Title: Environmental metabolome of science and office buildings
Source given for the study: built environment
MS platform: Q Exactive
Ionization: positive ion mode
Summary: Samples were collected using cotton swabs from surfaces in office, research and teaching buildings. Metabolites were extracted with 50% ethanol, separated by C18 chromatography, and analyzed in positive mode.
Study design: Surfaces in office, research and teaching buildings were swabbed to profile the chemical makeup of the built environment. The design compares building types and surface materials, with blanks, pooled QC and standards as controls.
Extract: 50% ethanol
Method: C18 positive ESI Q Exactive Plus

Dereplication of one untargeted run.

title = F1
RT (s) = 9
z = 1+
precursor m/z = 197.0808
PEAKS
197.0801 / 69.3 C10H13O4+ precursor, 179.0702 / 66.7 C10H11O3+ (loss of H2O), 151.0388 / 96.0 C8H7O3+ (loss of C2H6O), 137.0596 / 100.0 C8H9O2+ (loss of C2H4O2), 125.0597 / 47.9 C7H9O2+ (loss of C3H4O2), 109.1013 / 51.9 C8H13+ (loss of C2O4),
109.0647 / 65.0 C7H9O+ (loss of C3H4O3), 95.0855 / 66.3 C7H11+, 95.0491 / 48.6 C6H7O+, 81.0699 / 65.5 C6H9+
ID: Likely formula C10H12O4 ([M+H]+, ion C10H13O4+). (p = 0.77)

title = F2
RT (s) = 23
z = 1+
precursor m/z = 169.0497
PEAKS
169.0493 / 87.8 C8H9O4+ precursor, 146.9612 / 17.8, 144.9973 / 18.1, 141.0545 / 100.0 C7H9O3+ (loss of CO), 131.9741 / 14.3, 128.9506 / 13.3,
126.0311 / 13.5 C6H6O3+•, 123.0804 / 12.3, 113.9636 / 19.8, 109.0284 / 36.5 C6H5O2+ (loss of C2H4O2)
ID: Likely formula C8H8O4 ([M+H]+, ion C8H9O4+). (p = 0.94).
Structure candidates for C8H8O4 [M+H]+, most likely first: 2,6-Dimethoxyquinone, COC1=CC(=O)C=C(OC)C1=O (0.09); 2,5-dihydroxy-4-methoxybenzaldehyde, COc1cc(O)c(C=O)cc1O (0.05); other (0.86)

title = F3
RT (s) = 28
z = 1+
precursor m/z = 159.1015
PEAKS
141.0908 / 72.0 C8H13O2+ (loss of H2O), 131.9741 / 15.6, 123.0803 / 14.2, 113.9636 / 23.1, 113.0595 / 19.3 C6H9O2+ (loss of C2H6O), 97.0647 / 100.0 C6H9O+ (loss of C2H6O2),
95.0854 / 27.2 C7H11+ (loss of CH2O2 + H2O), 81.0698 / 11.4 C6H9+ (loss of C2H6O3), 71.0492 / 14.0 C4H7O+ (loss of C4H8O2), 70.0651 / 12.9
ID: Formula only (level 4): C8H14O3, [M+H]+.

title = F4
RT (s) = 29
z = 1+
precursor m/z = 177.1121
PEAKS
149.0596 / 2.7, 142.0943 / 6.3, 141.0909 / 100.0 C8H13O2+ (loss of 2 H2O), 123.0803 / 10.2, 119.0490 / 8.9, 98.0680 / 4.5,
97.0647 / 91.2 C6H9O+ (loss of C2H8O3), 95.0855 / 6.5 C7H11+ (loss of CH6O4), 81.0698 / 5.9 C6H9+ (loss of C2H8O4), 58.0653 / 3.4
ID: Likely formula C8H16O4 ([M+H]+, ion C8H17O4+). (p = 0.96).
Structure candidates for C8H16O4 [M+H]+, most likely first: CC(O)C1(O)CCC(O)OC1C (in silico) (0.18); 2,3-Dihydropyrenophorolic acid, CC(O)CCC(O)CCC(=O)O (0.04); other (0.78)

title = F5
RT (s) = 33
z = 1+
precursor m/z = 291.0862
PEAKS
291.0873 / 9.8 C15H15O6+ precursor, 231.0842 / 5.2, 226.9228 / 3.1, 207.0649 / 11.0 C11H11O4+ (loss of C4H4O2), 165.0545 / 19.6 C9H9O3+, 161.0593 / 4.1 C10H9O2+,
147.0440 / 15.4 C9H7O2+, 140.0421 / 3.8, 139.0389 / 100.0 C7H7O3+, 123.0439 / 54.0 C7H7O2+
ID: epicatechin, C15H14O6, [M+H]+, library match (level 2). SMILES Oc1cc(O)c2c(c1)OC(c1ccc(O)c(O)c1)C(O)C2 The spectrum does not separate it from 3`,4,4`,5,7-Pentahydroxyflavan (Oc1cc(O)c2c(c1)OC(c1ccc(O)c(O)c1)CC2O). (Phenylpropanoids and polyketides > Flavonoids)

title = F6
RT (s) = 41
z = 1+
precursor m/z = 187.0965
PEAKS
169.0858 / 43.6 C9H13O3+ (loss of H2O), 153.0307 / 37.1, 151.0752 / 34.4 C9H11O2+ (loss of 2 H2O), 141.0909 / 100.0 C8H13O2+ (loss of CH2O2), 127.0752 / 41.6 C7H11O2+ (loss of C2H4O2), 123.0803 / 73.7,
109.0647 / 35.3 C7H9O+ (loss of C2H6O3), 99.0804 / 37.0 C6H11O+ (loss of C3H4O3), 95.0854 / 28.2 C7H11+ (loss of C2H4O4), 81.0699 / 64.3 C6H9+
ID: Likely formula C9H14O4 ([M+H]+, ion C9H15O4+). (p = 0.92)

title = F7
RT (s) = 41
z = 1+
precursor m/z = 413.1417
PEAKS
413.1410 / 100.0 C17H26NaO10+ precursor, 301.1409 / 1.2 C16H22NaO4+, 282.1451 / 0.5, 252.0918 / 1.4, 251.0888 / 15.1 C11H16NaO5+, 250.0807 / 8.8 C11H15NaO5+•,
189.0517 / 2.8 C9H10NaO3+, 185.0418 / 2.6 C6H10NaO5+, 140.0679 / 1.4, 115.0751 / 0.6
ID: Likely formula C17H26O10 ([M+Na]+, ion C17H26NaO10+). (p = 0.99).
Structure candidates for C17H26O10 [M+Na]+, most likely first: COc1cc(CC(O)CO)cc(OC)c1OC1OC(CO)C(O)C(O)C1O (0.48); other (0.52)

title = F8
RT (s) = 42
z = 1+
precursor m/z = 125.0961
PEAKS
125.0960 / 100.0, 107.0854 / 59.4 C8H11+ (loss of H2O), 97.0647 / 29.7 C6H9O+ (loss of C2H4), 97.0283 / 11.2, 84.9596 / 19.9, 83.0490 / 42.0 C5H7O+ (loss of C3H6),
81.0698 / 15.9 C6H9+ (loss of C2H4O), 79.0542 / 23.0 C6H7+ (loss of C2H6O), 69.0335 / 16.1 C4H5O+ (loss of C4H8), 55.0545 / 13.2 C4H7+ (loss of C4H6O)
ID: Ion formula C8H13O+; adduct and structure open. May be an in-source fragment. (p = 1.00)

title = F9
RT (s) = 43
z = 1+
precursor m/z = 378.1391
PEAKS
199.0963 / 48.7 C10H15O4+, 199.0600 / 100.0 C9H11O5+, 181.0857 / 83.3 C10H13O3+, 181.0506 / 11.0, 180.0867 / 5.6 C6H14NO5+, 155.0701 / 60.1 C8H11O3+,
140.0466 / 31.6 C7H8O3+•, 123.0437 / 12.7 C7H7O2+, 95.0490 / 7.1 C6H7O+, 85.0283 / 12.3 C4H5O2+
ID: Glucosyringic acid, COc1cc(C(=O)O)cc(OC)c1OC1OC(CO)C(O)C(O)C1O or a close isomer (C15H20O10, [M+NH4]+). Likely class: Tannins. (p = 0.94).
Structure candidates for C15H20O10 [M+NH4]+, most likely first: Glucosyringic acid, COc1cc(C(=O)O)cc(OC)c1OC1OC(CO)C(O)C(O)C1O (0.35); Benzoic acid + 1O, 2MeO, O-Hex, COc1cc(C(=O)OC2OC(CO)C(O)C(O)C2O)cc(OC)c1O (0.18); other (0.47)

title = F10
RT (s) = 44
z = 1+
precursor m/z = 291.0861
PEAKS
291.0862 / 9.7 C15H15O6+ precursor, 207.0650 / 10.3 C11H11O4+ (loss of C4H4O2), 179.0700 / 2.8 C10H11O3+, 165.0545 / 19.3 C9H9O3+, 161.0594 / 3.6 C10H9O2+, 151.0387 / 2.9 C8H7O3+,
147.0439 / 15.5 C9H7O2+, 140.0422 / 4.5, 139.0388 / 100.0 C7H7O3+, 123.0439 / 49.4 C7H7O2+
ID: Neutral formula C15H14O6 ([M+H]+); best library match epicatechin, SMILES Oc1cc(O)c2c(c1)OC(c1ccc(O)c(O)c1)C(O)C2. The isomer 3`,4,4`,5,7-Pentahydroxyflavan (Oc1cc(O)c2c(c1)OC(c1ccc(O)c(O)c1)CC2O) fits about as well.

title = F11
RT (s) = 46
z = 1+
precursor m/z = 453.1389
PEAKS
413.2649 / 15.1, 291.0859 / 34.7 C15H15O6+, 207.0649 / 6.3 C11H11O4+, 165.0545 / 23.2 C9H9O3+, 163.0386 / 5.3 C9H7O3+, 151.0389 / 4.8 C8H7O3+,
147.0441 / 10.9 C9H7O2+, 139.0389 / 100.0 C7H7O3+, 123.0440 / 47.9 C7H7O2+, 85.0284 / 8.0 C4H5O2+
ID: Likely formula C21H24O11 ([M+H]+, ion C21H25O11+). Likely class: Flavonoids. (p = 0.98).
Structure candidates for C21H24O11 [M+H]+, most likely first: Catechin 7-O-glucopyranoside, OCC1OC(Oc2cc(O)c3c(c2)OC(c2ccc(O)c(O)c2)C(O)C3)C(O)C(O)C1O (0.50); Catechin-5-O-glucoside, OCC1OC(Oc2cc(O)cc3c2CC(O)C(c2ccc(O)c(O)c2)O3)C(O)C(O)C1O (0.17); Catechin 4'-O-glucopyranoside, OCC1OC(Oc2ccc(C3Oc4cc(O)cc(O)c4CC3O)cc2O)C(O)C(O)C1O (0.07); Catechin 3'-glucoside, OCC1OC(Oc2cc(C3Oc4cc(O)cc(O)c4CC3O)ccc2O)C(O)C(O)C1O (0.05); other (0.21)

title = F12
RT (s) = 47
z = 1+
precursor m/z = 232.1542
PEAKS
215.0908 / 60.4, 208.9586 / 55.0, 197.0805 / 61.1, 137.0601 / 45.8 C8H9O2+ (loss of C3H13NO2), 111.0806 / 55.1 C7H11O+, 99.0440 / 57.1 C5H7O2+,
97.0649 / 50.2 C6H9O+, 95.0491 / 71.6 C6H7O+, 86.0963 / 52.7, 72.0807 / 100.0
ID: Ion formula C11H22NO4+; adduct and structure open. (p = 0.99)

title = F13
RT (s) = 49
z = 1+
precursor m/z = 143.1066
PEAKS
143.1066 / 25.7 C8H15O2+ precursor, 125.0960 / 52.3, 120.0234 / 10.3, 107.0854 / 57.5 C8H11+ (loss of 2 H2O), 97.1011 / 26.2 C7H13+ (loss of CH2O2), 85.0647 / 55.9 C5H9O+ (loss of C3H6O),
83.0854 / 13.6 C6H11+ (loss of C2H4O2), 73.0647 / 15.0 C4H9O+ (loss of C4H6O), 71.0491 / 100.0 C4H7O+ (loss of C4H8O), 55.0545 / 13.0 C4H7+ (loss of C4H8O2)
ID: Ion formula C8H15O2+; adduct and structure open. (p = 1.00)

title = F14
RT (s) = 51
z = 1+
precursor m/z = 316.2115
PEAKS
316.2113 / 100.0 C16H30NO5+ precursor, 216.1228 / 46.4 C10H18NO4+, 176.0916 / 13.1 C7H14NO4+, 159.0650 / 8.7 C7H11O4+, 150.0629 / 8.8, 149.0596 / 10.1 C9H9O2+,
123.1167 / 15.1 C9H15+, 115.0388 / 4.5 C5H7O3+, 102.0913 / 57.6 C5H12NO+, 84.0807 / 3.5 C5H10N+
ID: Likely formula C16H29NO5 ([M+H]+, ion C16H30NO5+). (p = 0.98).
Structure candidates for C16H29NO5 [M+H]+, most likely first: COC(=O)CCC(=O)OCCN1C(C)(C)CC(O)CC1(C)C (0.49); C=C(CC(=O)OC)OOCCN1C(C)(C)CC(O)CC1(C)C (0.06); COC(=O)CCC(=O)OCCN1C(C)(C)CCC(O)C1(C)C (0.03); other (0.42)

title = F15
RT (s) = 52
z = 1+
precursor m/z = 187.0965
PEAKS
187.0954 / 31.5 C9H15O4+ precursor, 169.0859 / 40.3 C9H13O3+ (loss of H2O), 153.0306 / 34.1, 151.0752 / 47.6 C9H11O2+ (loss of 2 H2O), 146.0599 / 43.9, 141.0909 / 89.5 C8H13O2+ (loss of CH2O2),
127.0752 / 36.6 C7H11O2+ (loss of C2H4O2), 123.0803 / 100.0, 95.0855 / 41.7 C7H11+ (loss of C2H4O4), 81.0698 / 62.9 C6H9+
ID: Ion formula C9H15O4+; adduct and structure open. (p = 1.00)

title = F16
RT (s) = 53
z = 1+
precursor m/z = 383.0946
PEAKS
383.0922 / 100.0 C15H20NaO10+ precursor, 343.0853 / 2.2, 313.0020 / 1.8, 232.1061 / 2.0, 221.0781 / 41.0 C10H14NaO4+, 221.0429 / 14.1 C9H10NaO5+,
220.0704 / 23.6 C10H13NaO4+•, 185.0420 / 27.7 C6H10NaO5+, 140.0680 / 2.2, 115.0750 / 2.0 C6H11O2+
ID: Likely formula C15H20O10 ([M+Na]+, ion C15H20NaO10+). (p = 0.96).
Structure candidates for C15H20O10 [M+Na]+, most likely first: Benzoic acid + 1O, 2MeO, O-Hex, COc1cc(C(=O)OC2OC(CO)C(O)C(O)C2O)cc(OC)c1O (0.11); Glucosyringic acid, COc1cc(C(=O)O)cc(OC)c1OC1OC(CO)C(O)C(O)C1O (0.09); COc1cc(C(=O)OC2OC(CO)C(O)C(O)C2O)cc(O)c1OC (0.03); other (0.77)

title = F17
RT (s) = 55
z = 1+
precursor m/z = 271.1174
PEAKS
271.1182 / 100.0 C13H19O6+ precursor, 253.1049 / 4.3, 230.9949 / 4.6, 113.0597 / 10.0 C6H9O2+, 109.1012 / 4.2 C8H13+, 103.0390 / 3.9 C4H7O3+,
95.0855 / 6.8 C7H11+, 95.0491 / 4.0 C6H7O+, 81.0700 / 6.0 C6H9+, 69.0699 / 5.5 C5H9+
ID: Best ion formula, uncertain: C13H19O6+. This ion alone may not settle the call. (p = 0.87)

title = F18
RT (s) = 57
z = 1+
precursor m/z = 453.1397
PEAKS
413.2657 / 31.5, 291.0860 / 15.5 C15H15O6+, 207.0650 / 4.2 C11H11O4+, 165.0550 / 19.6 C9H9O3+, 147.0442 / 14.3 C9H7O2+, 140.0686 / 4.4,
139.0389 / 100.0 C7H7O3+, 123.0439 / 48.7 C7H7O2+, 89.0596 / 4.3 C4H9O2+, 85.0283 / 10.0 C4H5O2+
ID: Likely formula C21H24O11 ([M+H]+, ion C21H25O11+). (p = 0.96).
Structure candidates for C21H24O11 [M+H]+, most likely first: Catechin 7-O-glucopyranoside, OCC1OC(Oc2cc(O)c3c(c2)OC(c2ccc(O)c(O)c2)C(O)C3)C(O)C(O)C1O (0.50); Catechin-5-O-glucoside, OCC1OC(Oc2cc(O)cc3c2CC(O)C(c2ccc(O)c(O)c2)O3)C(O)C(O)C1O (0.17); Catechin 4'-O-glucopyranoside, OCC1OC(Oc2ccc(C3Oc4cc(O)cc(O)c4CC3O)cc2O)C(O)C(O)C1O (0.07); Catechin 3'-glucoside, OCC1OC(Oc2cc(C3Oc4cc(O)cc(O)c4CC3O)ccc2O)C(O)C(O)C1O (0.05); other (0.21)

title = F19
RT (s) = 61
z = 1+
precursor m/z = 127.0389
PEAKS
127.0389 / 100.0 C6H7O3+ precursor, 109.0647 / 5.8, 109.0284 / 21.2 C6H5O2+ (loss of H2O), 85.0647 / 6.2, 85.0283 / 6.8 C4H5O2+ (loss of C2H2O), 83.0491 / 4.9 C5H7O+ (loss of CO2),
82.0651 / 4.7, 81.0698 / 15.5, 81.0334 / 8.0 C5H5O+ (loss of CH2O2), 71.0491 / 4.7 C4H7O+ (loss of C2O2)
ID: Ion formula C6H7O3+; adduct and structure open. (p = 1.00)

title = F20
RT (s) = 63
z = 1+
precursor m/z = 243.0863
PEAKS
243.0851 / 26.1 C11H15O6+ precursor, 225.0753 / 23.3 C11H13O5+ (loss of H2O), 207.0648 / 24.2 C11H11O4+ (loss of 2 H2O), 197.0804 / 13.1 C10H13O4+ (loss of CH2O2), 193.0493 / 25.7 C10H9O4+ (loss of CH6O2), 181.0492 / 57.1 C9H9O4+ (loss of C2H6O2),
165.0544 / 20.8 C9H9O3+ (loss of C2H6O3), 155.0700 / 100.0 C8H11O3+ (loss of C3H4O3), 140.0466 / 40.6 C7H8O3+•, 123.0439 / 13.8 C7H7O2+
ID: Likely formula C11H14O6 ([M+H]+, ion C11H15O6+). (p = 0.95).
Structure candidates for C11H14O6 [M+H]+, most likely first: 2,3-dihydroxy-1-(4-hydroxy-3,5-dimethoxyphenyl)propan-1-one, COc1cc(C(=O)C(O)CO)cc(OC)c1O (0.48); methyl 2-hydroxy-2-(4-hydroxy-3,5-dimethoxyphenyl)acetate, COC(=O)C(O)c1cc(OC)c(O)c(OC)c1 (0.04); other (0.48)

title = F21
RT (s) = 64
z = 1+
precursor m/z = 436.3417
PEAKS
304.1412 / 3.9, 283.0307 / 3.5, 181.0501 / 3.3, 167.0336 / 13.0 C8H7O4+, 149.0233 / 100.0 C8H5O3+, 123.0438 / 4.9 C7H7O2+,
107.0494 / 3.6, 89.0594 / 6.2, 71.0856 / 21.4 C5H11+, 57.0702 / 14.6 C4H9+
ID: Likely formula C26H42O4 ([M+NH4]+, ion C26H46NO4+). Likely class: Benzene and substituted derivatives. (p = 0.90).
Structure candidates for C26H42O4 [M+NH4]+, most likely first: Dinonyl phthalate, CCCCCCCCCOC(=O)c1ccccc1C(=O)OCCCCCCCCC (0.11); Octyl decyl phthalate, CCCCCCCCCCOC(=O)c1ccccc1C(=O)OCCCCCCCC (0.05); 1-O-heptyl 2-O-undecyl benzene-1,2-dicarboxylate, CCCCCCCCCCCOC(=O)c1ccccc1C(=O)OCCCCCCC (0.04); bis(2-ethylheptyl) benzene-1,2-dicarboxylate, CCCCCC(CC)COC(=O)c1ccccc1C(=O)OCC(CC)CCCCC (0.03); other (0.77)

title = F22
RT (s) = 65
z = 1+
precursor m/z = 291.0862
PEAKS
291.0862 / 9.3 C15H15O6+ precursor, 207.0650 / 10.3 C11H11O4+ (loss of C4H4O2), 179.0700 / 2.9 C10H11O3+, 165.0545 / 18.2 C9H9O3+, 161.0595 / 3.7 C10H9O2+, 151.0388 / 2.9 C8H7O3+,
147.0439 / 15.8 C9H7O2+, 140.0422 / 4.3, 139.0388 / 100.0 C7H7O3+, 123.0439 / 50.0 C7H7O2+
ID: Putatively epicatechin (C15H14O6, [M+H]+): c1(O)ccc(C2Oc3cc(O)cc(O)c3CC2O)cc1O Ambiguous: 3`,4,4`,5,7-Pentahydroxyflavan (Oc1cc(O)c2c(c1)OC(c1ccc(O)c(O)c1)CC2O) fits too.

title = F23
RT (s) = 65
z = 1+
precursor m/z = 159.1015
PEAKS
146.9611 / 11.3, 141.0909 / 95.1 C8H13O2+ (loss of H2O), 131.9741 / 20.6, 128.9506 / 10.4, 123.0803 / 26.8, 113.9636 / 31.8,
99.0804 / 20.1 C6H11O+ (loss of C2H4O2), 97.0647 / 100.0 C6H9O+ (loss of C2H6O2), 95.0855 / 27.9 C7H11+ (loss of CH2O2 + H2O), 81.0698 / 21.9 C6H9+ (loss of C2H6O3)
ID: Likely formula C8H14O3 ([M+H]+, ion C8H15O3+). (p = 0.91)

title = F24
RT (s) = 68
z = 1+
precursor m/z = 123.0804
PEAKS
123.0803 / 100.0, 96.0443 / 11.0, 95.0854 / 43.4 C7H11+ (loss of CO), 95.0491 / 54.8 C6H7O+ (loss of C2H4), 93.0698 / 7.6 C7H9+ (loss of CH2O), 81.0698 / 23.7 C6H9+ (loss of C2H2O),
80.0494 / 6.2, 79.0542 / 10.6 C6H7+ (loss of C2H4O), 79.0179 / 4.4 C5H3O+ (loss of C3H8), 67.0543 / 28.2 C5H7+ (loss of C3H4O)
ID: Ion formula C8H11O+; adduct and structure open. (p = 1.00)

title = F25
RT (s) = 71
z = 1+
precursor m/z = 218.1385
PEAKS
194.9818 / 6.0, 194.9434 / 17.9, 184.1046 / 6.9, 183.1015 / 100.0 C10H15O3+ (loss of H2O + NH3), 176.9714 / 10.0, 165.0909 / 19.6 C10H13O2+ (loss of 2 H2O + NH3),
155.1064 / 10.5 C9H15O2+ (loss of CH5NO2), 144.0808 / 6.9, 141.0909 / 5.0 C8H13O2+ (loss of C2H7NO2), 99.0440 / 20.5 C5H7O2+
ID: Likely formula C10H16O4 ([M+NH4]+, ion C10H20NO4+). (p = 0.99)

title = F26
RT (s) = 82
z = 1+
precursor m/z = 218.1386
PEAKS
194.9435 / 10.4, 184.1048 / 6.0, 183.1015 / 100.0 C10H15O3+ (loss of H2O + NH3), 176.9714 / 5.4, 165.0909 / 18.1 C10H13O2+ (loss of 2 H2O + NH3), 155.1064 / 10.2 C9H15O2+ (loss of CH5NO2),
137.0960 / 4.0, 127.0752 / 4.8 C7H11O2+ (loss of C3H9NO2), 123.0803 / 4.8, 99.0440 / 17.8 C5H7O2+
ID: Likely formula C10H16O4 ([M+NH4]+, ion C10H20NO4+). (p = 0.99)

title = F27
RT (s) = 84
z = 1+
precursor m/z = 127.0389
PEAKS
127.0390 / 100.0 C6H7O3+ precursor, 109.0648 / 6.0, 109.0284 / 19.7 C6H5O2+ (loss of H2O), 85.0647 / 4.6, 85.0284 / 5.8 C4H5O2+ (loss of C2H2O), 83.0491 / 5.5 C5H7O+ (loss of CO2),
82.0651 / 5.5, 81.0699 / 14.2, 81.0335 / 7.5 C5H5O+ (loss of CH2O2), 71.0492 / 3.8 C4H7O+ (loss of C2O2)
ID: Ion formula C6H7O3+; adduct and structure open. (p = 1.00)

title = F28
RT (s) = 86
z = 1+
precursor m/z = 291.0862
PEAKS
291.0863 / 8.3 C15H15O6+ precursor, 207.0651 / 9.9 C11H11O4+ (loss of C4H4O2), 179.0702 / 2.9 C10H11O3+, 165.0546 / 18.9 C9H9O3+, 161.0597 / 4.4 C10H9O2+, 151.0389 / 2.9 C8H7O3+,
147.0440 / 16.2 C9H7O2+, 140.0423 / 4.6, 139.0389 / 100.0 C7H7O3+, 123.0440 / 49.3 C7H7O2+
ID: C15H14O6, seen as [M+H]+. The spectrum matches epicatechin, Oc1cc(O)c2c(c1)OC(c1ccc(O)c(O)c1)C(O)C2 (MSI level 2). Ambiguous: 3`,4,4`,5,7-Pentahydroxyflavan (Oc1cc(O)c2c(c1)OC(c1ccc(O)c(O)c1)CC2O) fits too. Belongs to Flavonoids.

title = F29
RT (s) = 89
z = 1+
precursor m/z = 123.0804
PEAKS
123.0804 / 84.4, 96.0443 / 14.6, 95.0855 / 28.8 C7H11+ (loss of CO), 95.0491 / 100.0 C6H7O+ (loss of C2H4), 88.0231 / 8.3, 81.0699 / 30.5 C6H9+ (loss of C2H2O),
80.0495 / 10.2, 79.0542 / 10.9 C6H7+ (loss of C2H4O), 79.0179 / 9.0 C5H3O+ (loss of C3H8), 67.0543 / 20.3 C5H7+ (loss of C3H4O)
ID: Ion formula C8H11O+; adduct and structure open. (p = 1.00)

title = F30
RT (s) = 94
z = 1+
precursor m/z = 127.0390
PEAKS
127.0390 / 100.0 C6H7O3+ precursor, 109.0648 / 4.8, 109.0284 / 18.0 C6H5O2+ (loss of H2O), 85.0647 / 4.0, 85.0284 / 5.6 C4H5O2+ (loss of C2H2O), 83.0491 / 5.1 C5H7O+ (loss of CO2),
82.0651 / 4.8, 81.0699 / 13.5, 81.0335 / 7.4 C5H5O+ (loss of CH2O2), 71.0492 / 4.6 C4H7O+ (loss of C2O2)
ID: Ion formula C6H7O3+; adduct and structure open. (p = 1.00)
